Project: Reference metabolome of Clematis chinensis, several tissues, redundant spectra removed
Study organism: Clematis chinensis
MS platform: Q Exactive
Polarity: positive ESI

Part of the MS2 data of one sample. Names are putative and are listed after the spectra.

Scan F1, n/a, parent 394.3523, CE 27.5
89.060 : 100
57.071 : 80 C4H9+
195.122 : 70 C8H19O5+
71.086 : 67 C5H11+
85.102 : 43 C6H13+
133.086 : 43
377.326 : 35 C21H45O5+ loss of NH3
155.010 : 15
98.984 : 13
177.112 : 11
Scan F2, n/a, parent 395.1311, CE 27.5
395.131 : 100 C17H24NaO9+ precursor
187.075 : 16 C12H11O2+
233.078 : 13 C11H14NaO4+
232.070 : 12 C11H13NaO4+•
185.042 : 5 C6H10NaO5+
245.045 : 2
364.113 : 2 C16H21NaO8+•
91.055 : 2 C7H7+
159.080 : 2 C11H11O+
135.080 : 1 C9H11O+
Scan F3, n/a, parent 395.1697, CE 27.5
237.039 : 100 C11H9O6+
167.034 : 81 C8H7O4+
209.044 : 60 C10H9O5+
181.049 : 26 C9H9O4+
377.159 : 19 C20H25O7+ loss of H2O
255.050 : 11 C11H11O7+
123.117 : 7 C9H15+
395.169 : 7 C20H27O8+ precursor
359.150 : 7 C20H23O6+ loss of 2 H2O
95.013 : 6 C5H3O2+
Scan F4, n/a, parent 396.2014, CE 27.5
137.060 : 100 C8H9O2+
81.070 : 55 C6H9+
131.085 : 48 C10H11+
91.055 : 46 C7H7+
273.112 : 38
152.092 : 38 C5H14NO4+
69.034 : 36 C4H5O+
161.059 : 34 C10H9O2+
97.028 : 33 C5H5O2+
88.871 : 30
Scan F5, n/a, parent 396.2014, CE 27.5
137.060 : 100 C8H9O2+
81.070 : 55 C6H9+
131.085 : 48 C10H11+
91.055 : 46 C7H7+
273.112 : 38
152.092 : 38 C5H14NO4+
69.034 : 36 C4H5O+
161.059 : 34 C10H9O2+
97.028 : 33 C5H5O2+
88.871 : 30

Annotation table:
F1 (394.3523): Ion C21H48NO5+, likely [M+NH4]+ of C21H44O5; structure open.
Ranked candidates for C21H44O5 [M+NH4]+: 2-[2-[2-(2-tridecoxyethoxy)ethoxy]ethoxy]ethanol, CCCCCCCCCCCCCOCCOCCOCCOCCO: 30%; 2-[2-[2-[2-(11-methyldodecoxy)ethoxy]ethoxy]ethoxy]ethanol, CC(C)CCCCCCCCCCOCCOCCOCCOCCO: 5%; not listed: 65%
F2 (395.1311): The ion is C17H24NaO9+. Likely class: Organooxygen compounds.
F3 (395.1697): Ion C20H27O8+, likely [M+H]+ of C20H26O8; structure open.
F4 (396.2014): The ion is C20H30NO7+.
F5 (396.2014): The ion is C20H30NO7+.
